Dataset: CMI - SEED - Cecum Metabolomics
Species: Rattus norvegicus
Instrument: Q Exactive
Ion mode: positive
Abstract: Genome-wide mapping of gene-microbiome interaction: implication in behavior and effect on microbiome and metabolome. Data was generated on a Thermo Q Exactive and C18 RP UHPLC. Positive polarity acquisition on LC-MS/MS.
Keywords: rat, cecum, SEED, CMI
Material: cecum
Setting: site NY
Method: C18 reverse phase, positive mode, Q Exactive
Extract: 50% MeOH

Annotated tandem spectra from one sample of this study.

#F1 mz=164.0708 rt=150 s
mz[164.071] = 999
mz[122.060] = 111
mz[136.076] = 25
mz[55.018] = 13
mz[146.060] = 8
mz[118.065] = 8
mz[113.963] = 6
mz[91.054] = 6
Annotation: C9H10NO2+; most likely C9H9NO2 as [M+H]+. No structure assigned.
Candidates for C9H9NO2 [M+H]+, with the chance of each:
7-Hydroxy-3,4-dihydrocarbostyril, O=C1CCc2ccc(O)cc2N1: 6%
O=C1CCc2cc(O)ccc2N1: 3%
O=C1CCc2cccc(O)c2N1: 3%
other: 88%
Peak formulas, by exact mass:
164.071: precursor
146.060: C9H8NO+ (H2O lost)
136.076: C8H10NO+ (CO lost)
122.060: C7H8NO+ (C2H2O lost)
118.065: C8H8N+ (CH2O2 lost)
91.054: C7H7+ (C2H3NO2 lost)
55.018: C3H3O+ (C6H7NO lost)

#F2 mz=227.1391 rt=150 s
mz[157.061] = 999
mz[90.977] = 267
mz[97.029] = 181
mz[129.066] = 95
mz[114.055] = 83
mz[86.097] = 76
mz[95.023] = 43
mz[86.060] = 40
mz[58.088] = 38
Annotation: C11H19N2O3+; most likely C11H18N2O3 as [M+H]+. No structure assigned. Class: Azolidines.
Candidates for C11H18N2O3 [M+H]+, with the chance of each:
pentobarbital, CCCC(C)C1(CC)C(=O)NC(=O)NC1=O: 30%
5-ethyl-5-pentan-3-yl-1,3-diazinane-2,4,6-trione, CCC(CC)C1(CC)C(=O)NC(=O)NC1=O: 7%
Amobarbital, CCC1(CCC(C)C)C(=O)N=C(O)NC1=O: 4%
5-ethyl-5-(2-methylbutan-2-yl)-1,3-diazinane-2,4,6-trione, CCC(C)(C)C1(CC)C(=O)NC(=O)NC1=O: 3%
other: 56%
Peak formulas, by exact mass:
157.061: C6H9N2O3+ (C5H10 lost)
129.066: C5H9N2O2+ (C6H10O lost)
114.055: C5H8NO2+ (C6H11NO lost)
97.029: C5H5O2+ (C6H14N2O lost)
86.097: C5H12N+ (C6H7NO3 lost)
86.060: C4H8NO+ (C7H11NO2 lost)

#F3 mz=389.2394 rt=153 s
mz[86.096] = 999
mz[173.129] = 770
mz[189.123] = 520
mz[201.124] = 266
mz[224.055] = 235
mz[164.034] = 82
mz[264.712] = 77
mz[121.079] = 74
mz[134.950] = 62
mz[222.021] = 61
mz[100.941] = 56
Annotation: C17H33N4O6+; most likely C17H32N4O6 as [M+H]+. No structure assigned. Class: Polypeptides.
Candidates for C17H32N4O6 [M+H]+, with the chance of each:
CC(C)CC(NC(=O)C(N)CO)C(=O)NC(CC(C)C)C(=O)NCC(=O)O (in silico): 12%
CCC(C)C(NC(=O)C(N)CO)C(=O)NC(CC(C)C)C(=O)NCC(=O)O (in silico): 3%
other: 85%
Peak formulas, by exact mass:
201.124: C9H17N2O3+ (C8H16N2O3 lost)
189.123: C8H17N2O3+
173.129: C8H17N2O2+
164.034: C8H6NO3+
86.096: C5H12N+

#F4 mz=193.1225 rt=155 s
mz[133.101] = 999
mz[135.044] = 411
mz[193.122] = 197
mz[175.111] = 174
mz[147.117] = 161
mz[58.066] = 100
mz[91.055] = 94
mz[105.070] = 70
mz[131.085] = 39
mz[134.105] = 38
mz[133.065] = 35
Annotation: Ion formula C12H17O2+; adduct and structure open.
Candidates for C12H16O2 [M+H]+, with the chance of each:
CC(=O)OC1CC2CC1C1CC=CC21: 22%
C=C(C)C1C=CC2(C)OC(=O)CC2C1: 6%
other: 72%
Peak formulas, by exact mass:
193.122: precursor
175.111: C12H15O+ (H2O lost)
147.117: C11H15+ (CH2O2 lost)
135.044: C8H7O2+ (C4H10 lost)
133.101: C10H13+ (C2H4O2 lost)
105.070: C8H9+ (C4H8O2 lost)
91.055: C7H7+ (C5H10O2 lost)

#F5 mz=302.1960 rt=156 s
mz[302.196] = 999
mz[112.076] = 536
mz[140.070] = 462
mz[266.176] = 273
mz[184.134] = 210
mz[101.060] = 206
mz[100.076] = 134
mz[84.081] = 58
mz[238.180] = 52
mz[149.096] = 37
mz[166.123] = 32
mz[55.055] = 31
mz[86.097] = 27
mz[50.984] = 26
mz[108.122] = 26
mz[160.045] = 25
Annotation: C15H28NO5+; most likely C15H27NO5 as [M+H]+. No structure assigned.
Peak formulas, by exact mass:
302.196: precursor
266.176: C15H24NO3+ (2 H2O lost)
238.180: C14H24NO2+ (CH2O2 + H2O lost)
184.134: C10H18NO2+ (C5H10O3 lost)
166.123: C10H16NO+ (C5H12O4 lost)
149.096: C10H13O+ (C5H15NO4 lost)
140.070: C7H10NO2+ (C8H18O3 lost)
112.076: C6H10NO+ (C9H18O4 lost)
101.060: C5H9O2+
100.076: C5H10NO+
86.097: C5H12N+
84.081: C5H10N+
55.055: C4H7+

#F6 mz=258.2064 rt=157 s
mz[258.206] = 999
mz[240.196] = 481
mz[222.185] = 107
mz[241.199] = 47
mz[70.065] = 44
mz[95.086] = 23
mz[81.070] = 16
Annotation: C14H28NO3+; most likely C14H27NO3 as [M+H]+. No structure assigned.
Candidates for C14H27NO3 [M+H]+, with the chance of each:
CC1NC(CCCCCCCC(=O)O)CCC1O: 21%
other: 79%
Peak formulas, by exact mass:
258.206: precursor
240.196: C14H26NO2+ (H2O lost)
222.185: C14H24NO+ (2 H2O lost)
95.086: C7H11+ (C7H17NO3 lost)
70.065: C4H8N+ (C10H20O3 lost)

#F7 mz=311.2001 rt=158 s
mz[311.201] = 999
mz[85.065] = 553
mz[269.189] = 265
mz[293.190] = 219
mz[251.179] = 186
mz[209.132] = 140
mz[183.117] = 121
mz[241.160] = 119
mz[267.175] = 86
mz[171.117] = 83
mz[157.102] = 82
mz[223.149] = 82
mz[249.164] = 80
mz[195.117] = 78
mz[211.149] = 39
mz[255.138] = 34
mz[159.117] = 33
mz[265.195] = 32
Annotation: Ion formula C21H27O2+; adduct and structure open.
Candidates, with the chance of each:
CC(=O)C1CC=C2C3=C(CCC21C)C1(C)CCC(=O)C=C1CC3 as [M+H]+: 26%
CC(=O)C1CCC2C3C=CC4=CC(=O)CCC4(C)C3C(O)CC12C as [M+H-H2O]+: 9%
12ss-Hydroxy-pregna-4,6-dien-3,20-dion, CC(=O)C1CCC2C3C=CC4=CC(=O)CCC4(C)C3CC(O)C12C as [M+H-H2O]+: 8%
other: 57%
Peak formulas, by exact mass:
311.201: precursor
293.190: C21H25O+ (H2O lost)
267.175: C19H23O+ (C2H4O lost)
265.195: C20H25+ (CH2O2 lost)
255.138: C17H19O2+ (C4H8 lost)
251.179: C19H23+ (C2H4O2 lost)
249.164: C19H21+ (C2H6O2 lost)
241.160: C17H21O+ (C4H6O lost)
223.149: C17H19+ (C4H8O2 lost)
211.149: C16H19+ (C5H8O2 lost)
209.132: C16H17+ (C5H10O2 lost)
195.117: C15H15+ (C6H12O2 lost)
183.117: C14H15+ (C7H12O2 lost)
171.117: C13H15+ (C8H12O2 lost)
159.117: C12H15+ (C9H12O2 lost)
85.065: C5H9O+

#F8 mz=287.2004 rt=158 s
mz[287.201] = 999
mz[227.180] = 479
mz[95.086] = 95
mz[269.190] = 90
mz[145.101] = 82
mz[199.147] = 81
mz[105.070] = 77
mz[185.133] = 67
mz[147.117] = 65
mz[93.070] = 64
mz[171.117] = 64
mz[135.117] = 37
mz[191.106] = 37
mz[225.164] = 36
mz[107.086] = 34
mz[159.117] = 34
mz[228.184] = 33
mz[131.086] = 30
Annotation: Ion formula C19H27O2+; adduct and structure open.
Peak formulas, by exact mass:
287.201: precursor
269.190: C19H25O+ (H2O lost)
227.180: C17H23+ (C2H4O2 lost)
225.164: C17H21+ (C2H6O2 lost)
199.147: C15H19+ (C4H8O2 lost)
191.106: C12H15O2+ (C7H12 lost)
185.133: C14H17+ (C5H10O2 lost)
171.117: C13H15+ (C6H12O2 lost)
159.117: C12H15+ (C7H12O2 lost)
147.117: C11H15+ (C8H12O2 lost)
145.101: C11H13+ (C8H14O2 lost)
135.117: C10H15+ (C9H12O2 lost)
131.086: C10H11+ (C9H16O2 lost)
107.086: C8H11+ (C11H16O2 lost)
105.070: C8H9+ (C11H18O2 lost)
95.086: C7H11+ (C12H16O2 lost)
93.070: C7H9+ (C12H18O2 lost)

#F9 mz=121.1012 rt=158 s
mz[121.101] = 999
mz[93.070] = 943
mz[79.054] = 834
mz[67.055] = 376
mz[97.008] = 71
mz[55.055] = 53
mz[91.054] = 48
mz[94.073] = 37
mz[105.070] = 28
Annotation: Ion formula C9H13+; adduct and structure open.
Peak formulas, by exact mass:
121.101: precursor
93.070: C7H9+ (C2H4 lost)
91.054: C7H7+ (C2H6 lost)
79.054: C6H7+ (C3H6 lost)
67.055: C5H7+ (C4H6 lost)
55.055: C4H7+ (C5H6 lost)

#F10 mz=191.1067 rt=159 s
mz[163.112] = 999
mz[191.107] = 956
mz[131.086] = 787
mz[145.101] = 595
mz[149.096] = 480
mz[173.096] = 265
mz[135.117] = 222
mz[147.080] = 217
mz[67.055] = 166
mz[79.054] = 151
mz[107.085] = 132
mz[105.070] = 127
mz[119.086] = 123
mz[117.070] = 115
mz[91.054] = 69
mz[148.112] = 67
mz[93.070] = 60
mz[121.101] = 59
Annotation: Ion formula C12H15O2+; adduct and structure open.
Peak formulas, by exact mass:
191.107: precursor
173.096: C12H13O+ (H2O lost)
163.112: C11H15O+ (CO lost)
149.096: C10H13O+ (C2H2O lost)
147.080: C10H11O+ (C2H4O lost)
145.101: C11H13+ (CH2O2 lost)
135.117: C10H15+ (C2O2 lost)
131.086: C10H11+ (C2H4O2 lost)
121.101: C9H13+ (C3H2O2 lost)
119.086: C9H11+ (C3H4O2 lost)
117.070: C9H9+ (C3H6O2 lost)
107.085: C8H11+ (C4H4O2 lost)
105.070: C8H9+ (C4H6O2 lost)
93.070: C7H9+ (C5H6O2 lost)
91.054: C7H7+ (C5H8O2 lost)
79.054: C6H7+ (C6H8O2 lost)
67.055: C5H7+ (C7H8O2 lost)

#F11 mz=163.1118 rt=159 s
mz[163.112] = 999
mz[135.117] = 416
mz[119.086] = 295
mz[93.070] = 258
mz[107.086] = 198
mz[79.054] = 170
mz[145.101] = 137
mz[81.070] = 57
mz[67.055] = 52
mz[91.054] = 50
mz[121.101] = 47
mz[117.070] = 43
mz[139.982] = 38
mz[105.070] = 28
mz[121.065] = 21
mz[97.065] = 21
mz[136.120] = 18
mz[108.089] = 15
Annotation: Ion formula C11H15O+; adduct and structure open. Co-elutes with F10, which gives this ion as a fragment: possibly formed in the source.
Peak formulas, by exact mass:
163.112: precursor
145.101: C11H13+ (H2O lost)
135.117: C10H15+ (CO lost)
121.101: C9H13+ (C2H2O lost)
121.065: C8H9O+ (C3H6 lost)
119.086: C9H11+ (C2H4O lost)
117.070: C9H9+ (C2H6O lost)
107.086: C8H11+ (C3H4O lost)
105.070: C8H9+ (C3H6O lost)
97.065: C6H9O+ (C5H6 lost)
93.070: C7H9+ (C4H6O lost)
91.054: C7H7+ (C4H8O lost)
81.070: C6H9+ (C5H6O lost)
79.054: C6H7+ (C5H8O lost)
67.055: C5H7+ (C6H8O lost)

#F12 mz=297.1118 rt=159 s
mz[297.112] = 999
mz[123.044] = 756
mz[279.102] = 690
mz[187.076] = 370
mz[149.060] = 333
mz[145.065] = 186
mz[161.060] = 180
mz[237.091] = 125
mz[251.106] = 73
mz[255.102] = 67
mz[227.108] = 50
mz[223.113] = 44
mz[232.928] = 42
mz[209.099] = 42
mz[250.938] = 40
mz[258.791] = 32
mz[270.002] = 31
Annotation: Ion formula C18H17O4+; adduct and structure open.
Peak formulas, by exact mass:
297.112: precursor
279.102: C18H15O3+ (H2O lost)
255.102: C16H15O3+ (C2H2O lost)
251.106: C17H15O2+ (CH2O2 lost)
237.091: C16H13O2+ (C2H4O2 lost)
223.113: C16H15O+ (C2H2O3 lost)
187.076: C12H11O2+ (C6H6O2 lost)
161.060: C10H9O2+ (C8H8O2 lost)
149.060: C9H9O2+ (C9H8O2 lost)
145.065: C10H9O+ (C8H8O3 lost)
123.044: C7H7O2+ (C11H10O2 lost)

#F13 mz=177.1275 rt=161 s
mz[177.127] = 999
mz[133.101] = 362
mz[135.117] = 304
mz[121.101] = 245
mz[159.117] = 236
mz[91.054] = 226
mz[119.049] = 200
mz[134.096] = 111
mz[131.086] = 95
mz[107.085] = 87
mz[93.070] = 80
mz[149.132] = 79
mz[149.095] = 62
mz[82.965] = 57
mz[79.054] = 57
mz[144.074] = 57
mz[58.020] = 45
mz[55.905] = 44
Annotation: Ion formula C12H17O+; adduct and structure open.
Peak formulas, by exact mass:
177.127: precursor
159.117: C12H15+ (H2O lost)
149.132: C11H17+ (CO lost)
135.117: C10H15+ (C2H2O lost)
133.101: C10H13+ (C2H4O lost)
131.086: C10H11+ (C2H6O lost)
121.101: C9H13+ (C3H4O lost)
119.049: C8H7O+ (C4H10 lost)
107.085: C8H11+ (C4H6O lost)
93.070: C7H9+ (C5H8O lost)
91.054: C7H7+ (C5H10O lost)
79.054: C6H7+ (C6H10O lost)

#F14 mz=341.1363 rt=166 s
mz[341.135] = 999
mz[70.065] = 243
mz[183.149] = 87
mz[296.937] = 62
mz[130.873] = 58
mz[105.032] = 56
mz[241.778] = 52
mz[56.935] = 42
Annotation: No annotation.

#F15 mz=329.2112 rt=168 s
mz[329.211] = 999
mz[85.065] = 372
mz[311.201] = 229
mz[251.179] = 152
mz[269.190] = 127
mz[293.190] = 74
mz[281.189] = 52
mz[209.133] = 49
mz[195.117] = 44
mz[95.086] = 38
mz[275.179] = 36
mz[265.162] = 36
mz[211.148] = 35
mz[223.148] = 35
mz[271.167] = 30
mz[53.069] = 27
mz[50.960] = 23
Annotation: Ion formula C21H29O3+; adduct and structure open.
Peak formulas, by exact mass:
329.211: precursor
311.201: C21H27O2+ (H2O lost)
293.190: C21H25O+ (2 H2O lost)
275.179: C21H23+ (3 H2O lost)
269.190: C19H25O+ (C2H4O2 lost)
251.179: C19H23+ (C2H6O3 lost)
223.148: C17H19+ (C4H10O3 lost)
211.148: C16H19+ (C5H10O3 lost)
209.133: C16H17+ (C5H12O3 lost)
195.117: C15H15+ (C6H14O3 lost)
95.086: C7H11+
85.065: C5H9O+

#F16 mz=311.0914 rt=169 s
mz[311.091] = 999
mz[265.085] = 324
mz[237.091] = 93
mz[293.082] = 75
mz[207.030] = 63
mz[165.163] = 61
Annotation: C18H15O5+; most likely C18H14O5 as [M+H]+. No structure assigned.
Peak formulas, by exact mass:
311.091: precursor
293.082: C18H13O4+ (H2O lost)
265.085: C17H13O3+ (CH2O2 lost)
237.091: C16H13O2+ (C2H2O3 lost)

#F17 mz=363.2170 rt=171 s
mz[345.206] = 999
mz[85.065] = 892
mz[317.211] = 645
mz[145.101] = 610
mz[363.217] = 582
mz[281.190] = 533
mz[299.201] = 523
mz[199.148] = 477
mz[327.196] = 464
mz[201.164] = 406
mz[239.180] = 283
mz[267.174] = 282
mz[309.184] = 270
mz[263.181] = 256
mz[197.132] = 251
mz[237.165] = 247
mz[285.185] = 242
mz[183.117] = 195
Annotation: Ion formula C21H31O5+; adduct and structure open. Class: Steroids and steroid derivatives.
Peak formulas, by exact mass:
363.217: precursor
345.206: C21H29O4+ (H2O lost)
327.196: C21H27O3+ (2 H2O lost)
317.211: C20H29O3+ (CH2O2 lost)
309.184: C21H25O2+ (3 H2O lost)
299.201: C20H27O2+ (CH2O2 + H2O lost)
285.185: C19H25O2+ (C2H6O3 lost)
281.190: C20H25O+ (CH6O4 lost)
267.174: C19H23O+ (C2H8O4 lost)
239.180: C18H23+ (C3H8O5 lost)
237.165: C18H21+ (C3H10O5 lost)
201.164: C15H21+ (C6H10O5 lost)
199.148: C15H19+ (C6H12O5 lost)
197.132: C15H17+ (C6H14O5 lost)
183.117: C14H15+ (C7H16O5 lost)
145.101: C11H13+
85.065: C5H9O+

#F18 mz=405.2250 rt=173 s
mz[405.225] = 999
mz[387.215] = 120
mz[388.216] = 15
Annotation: C21H34NaO6+; most likely C21H34O6 as [M+Na]+. No structure assigned.
Candidates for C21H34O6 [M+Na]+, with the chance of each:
Sarcostin, CC(O)C1(O)CCC2(O)C3(O)CC=C4CC(O)CCC4(C)C3CC(O)C12C: 16%
CC(O)C1(O)CCC2(O)C3CC=C4CC(O)CCC4(C)C3C(O)C2(O)C1C: 3%
other: 81%
Peak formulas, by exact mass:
405.225: precursor
387.215: C21H32NaO5+ (H2O lost)

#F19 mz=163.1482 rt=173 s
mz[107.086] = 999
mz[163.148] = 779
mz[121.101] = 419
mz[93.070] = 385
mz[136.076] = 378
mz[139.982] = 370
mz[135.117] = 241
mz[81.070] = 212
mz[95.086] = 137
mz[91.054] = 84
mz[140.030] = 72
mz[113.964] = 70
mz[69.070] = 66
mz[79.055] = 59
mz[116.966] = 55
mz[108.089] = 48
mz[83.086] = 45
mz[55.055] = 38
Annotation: Ion formula C12H19+; adduct and structure open.
Peak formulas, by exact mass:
163.148: precursor
135.117: C10H15+ (C2H4 lost)
121.101: C9H13+ (C3H6 lost)
107.086: C8H11+ (C4H8 lost)
95.086: C7H11+ (C5H8 lost)
93.070: C7H9+ (C5H10 lost)
91.054: C7H7+ (C5H12 lost)
83.086: C6H11+ (C6H8 lost)
81.070: C6H9+ (C6H10 lost)
79.055: C6H7+ (C6H12 lost)
69.070: C5H9+ (C7H10 lost)

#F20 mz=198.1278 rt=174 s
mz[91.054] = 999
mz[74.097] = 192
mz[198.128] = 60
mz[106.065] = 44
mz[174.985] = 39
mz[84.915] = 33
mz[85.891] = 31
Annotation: Ion formula C14H16N+; adduct and structure open. Class: Benzene and substituted derivatives.
Peak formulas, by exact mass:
198.128: precursor
106.065: C7H8N+ (C7H8 lost)
91.054: C7H7+ (C7H9N lost)

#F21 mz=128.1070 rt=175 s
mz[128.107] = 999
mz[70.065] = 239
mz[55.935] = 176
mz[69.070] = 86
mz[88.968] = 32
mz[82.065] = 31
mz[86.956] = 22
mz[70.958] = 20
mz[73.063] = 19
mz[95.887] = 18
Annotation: Ion formula C7H14NO+; adduct and structure open.
Peak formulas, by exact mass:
128.107: precursor
82.065: C5H8N+ (C2H6O lost)
70.065: C4H8N+ (C3H6O lost)
69.070: C5H9+ (C2H5NO lost)

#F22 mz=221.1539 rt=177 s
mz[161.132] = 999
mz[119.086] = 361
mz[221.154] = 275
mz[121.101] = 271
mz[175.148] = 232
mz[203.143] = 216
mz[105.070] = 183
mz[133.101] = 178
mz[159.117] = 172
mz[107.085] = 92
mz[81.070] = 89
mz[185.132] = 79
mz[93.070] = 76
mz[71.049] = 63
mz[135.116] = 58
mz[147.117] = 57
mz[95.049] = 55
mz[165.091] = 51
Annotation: C14H21O2+; most likely C14H20O2 as [M+H]+. No structure assigned.
Peak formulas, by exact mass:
221.154: precursor
203.143: C14H19O+ (H2O lost)
185.132: C14H17+ (2 H2O lost)
175.148: C13H19+ (CH2O2 lost)
165.091: C10H13O2+ (C4H8 lost)
161.132: C12H17+ (C2H4O2 lost)
159.117: C12H15+ (C2H6O2 lost)
147.117: C11H15+ (C3H6O2 lost)
135.116: C10H15+ (C4H6O2 lost)
133.101: C10H13+ (C4H8O2 lost)
121.101: C9H13+ (C5H8O2 lost)
119.086: C9H11+ (C5H10O2 lost)
107.085: C8H11+ (C6H10O2 lost)
105.070: C8H9+ (C6H12O2 lost)
95.049: C6H7O+ (C8H14O lost)
93.070: C7H9+ (C7H12O2 lost)
81.070: C6H9+ (C8H12O2 lost)
71.049: C4H7O+ (C10H14O lost)

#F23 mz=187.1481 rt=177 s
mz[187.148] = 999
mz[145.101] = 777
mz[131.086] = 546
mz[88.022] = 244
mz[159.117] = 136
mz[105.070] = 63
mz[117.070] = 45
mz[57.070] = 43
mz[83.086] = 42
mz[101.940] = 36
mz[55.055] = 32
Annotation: Ion formula C14H19+; adduct and structure open.
Peak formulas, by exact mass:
187.148: precursor
159.117: C12H15+ (C2H4 lost)
145.101: C11H13+ (C3H6 lost)
131.086: C10H11+ (C4H8 lost)
117.070: C9H9+ (C5H10 lost)
105.070: C8H9+ (C6H10 lost)
83.086: C6H11+ (C8H8 lost)
57.070: C4H9+ (C10H10 lost)
55.055: C4H7+ (C10H12 lost)

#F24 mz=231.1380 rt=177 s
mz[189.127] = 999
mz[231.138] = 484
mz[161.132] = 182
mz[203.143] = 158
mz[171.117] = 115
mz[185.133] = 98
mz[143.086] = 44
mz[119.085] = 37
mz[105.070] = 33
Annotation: Ion formula C15H19O2+; adduct and structure open.
Peak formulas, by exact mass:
231.138: precursor
203.143: C14H19O+ (CO lost)
189.127: C13H17O+ (C2H2O lost)
185.133: C14H17+ (CH2O2 lost)
171.117: C13H15+ (C2H4O2 lost)
161.132: C12H17+ (C3H2O2 lost)
143.086: C11H11+ (C4H8O2 lost)

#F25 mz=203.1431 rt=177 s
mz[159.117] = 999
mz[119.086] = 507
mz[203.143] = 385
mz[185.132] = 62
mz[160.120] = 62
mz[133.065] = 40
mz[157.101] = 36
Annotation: Ion formula C14H19O+; adduct and structure open. Possibly formed in the source.
Peak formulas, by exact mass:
203.143: precursor
185.132: C14H17+ (H2O lost)
159.117: C12H15+ (C2H4O lost)
119.086: C9H11+ (C5H8O lost)

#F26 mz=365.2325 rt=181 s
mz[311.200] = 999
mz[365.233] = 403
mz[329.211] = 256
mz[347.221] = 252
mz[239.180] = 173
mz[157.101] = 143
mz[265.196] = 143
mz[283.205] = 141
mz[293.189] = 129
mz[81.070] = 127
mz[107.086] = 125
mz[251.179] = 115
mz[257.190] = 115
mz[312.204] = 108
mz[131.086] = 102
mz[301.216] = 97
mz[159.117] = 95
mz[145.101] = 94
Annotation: C21H33O5+; most likely C21H32O5 as [M+H]+. No structure assigned.
Candidates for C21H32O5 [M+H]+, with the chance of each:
3a,11b,21-Trihydroxy-20-oxo-5b-pregnan-18-al, CC12CCC(O)CC1CCC1C2C(O)CC2(C=O)C(C(=O)CO)CCC12: 27%
Tetrahydrocortisone, CC12CCC(O)CC1CCC1C2C(=O)CC2(C)C1CCC2(O)C(=O)CO: 16%
Tetrahydroaldosterone, CC12CCC(O)CC1CCC1C2C2CC3(C(O)O2)C(C(=O)CO)CCC13: 5%
other: 52%
Peak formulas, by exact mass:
365.233: precursor
347.221: C21H31O4+ (H2O lost)
329.211: C21H29O3+ (2 H2O lost)
311.200: C21H27O2+ (3 H2O lost)
301.216: C20H29O2+ (CH2O2 + H2O lost)
293.189: C21H25O+ (H8O4 lost)
283.205: C20H27O+ (CH6O4 lost)
265.196: C20H25+ (CH8O5 lost)
257.190: C18H25O+ (C3H8O4 lost)
251.179: C19H23+ (C2H10O5 lost)
239.180: C18H23+ (C3H10O5 lost)
159.117: C12H15+
157.101: C12H13+
145.101: C11H13+
131.086: C10H11+
107.086: C8H11+
81.070: C6H9+

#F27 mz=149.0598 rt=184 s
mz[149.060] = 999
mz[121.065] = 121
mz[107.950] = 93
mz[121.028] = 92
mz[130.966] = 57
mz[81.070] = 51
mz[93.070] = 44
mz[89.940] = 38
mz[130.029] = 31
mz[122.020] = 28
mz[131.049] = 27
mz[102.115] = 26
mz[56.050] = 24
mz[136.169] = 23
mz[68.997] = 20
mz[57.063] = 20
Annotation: Ion formula C9H9O2+; adduct and structure open.
Peak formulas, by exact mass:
149.060: precursor
131.049: C9H7O+ (H2O lost)
121.065: C8H9O+ (CO lost)
121.028: C7H5O2+ (C2H4 lost)
93.070: C7H9+ (C2O2 lost)
68.997: C3HO2+ (C6H8 lost)

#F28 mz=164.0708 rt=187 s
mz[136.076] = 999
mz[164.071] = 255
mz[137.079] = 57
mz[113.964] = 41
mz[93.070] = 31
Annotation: Ion formula C9H10NO2+; adduct and structure open.
Peak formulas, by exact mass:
164.071: precursor
136.076: C8H10NO+ (CO lost)

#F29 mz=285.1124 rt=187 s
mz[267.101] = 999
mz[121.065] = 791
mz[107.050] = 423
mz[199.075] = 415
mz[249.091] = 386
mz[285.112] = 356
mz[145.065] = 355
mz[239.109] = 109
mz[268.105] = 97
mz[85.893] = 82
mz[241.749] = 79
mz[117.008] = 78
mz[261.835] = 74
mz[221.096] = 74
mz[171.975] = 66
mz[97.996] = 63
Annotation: C17H17O4+; most likely C17H16O4 as [M+H]+. No structure assigned.
Peak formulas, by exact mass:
285.112: precursor
267.101: C17H15O3+ (H2O lost)
249.091: C17H13O2+ (2 H2O lost)
221.096: C16H13O+ (CH2O2 + H2O lost)
199.075: C13H11O2+ (C4H6O2 lost)
145.065: C10H9O+ (C7H8O3 lost)
121.065: C8H9O+ (C9H8O3 lost)
107.050: C7H7O+ (C10H10O3 lost)
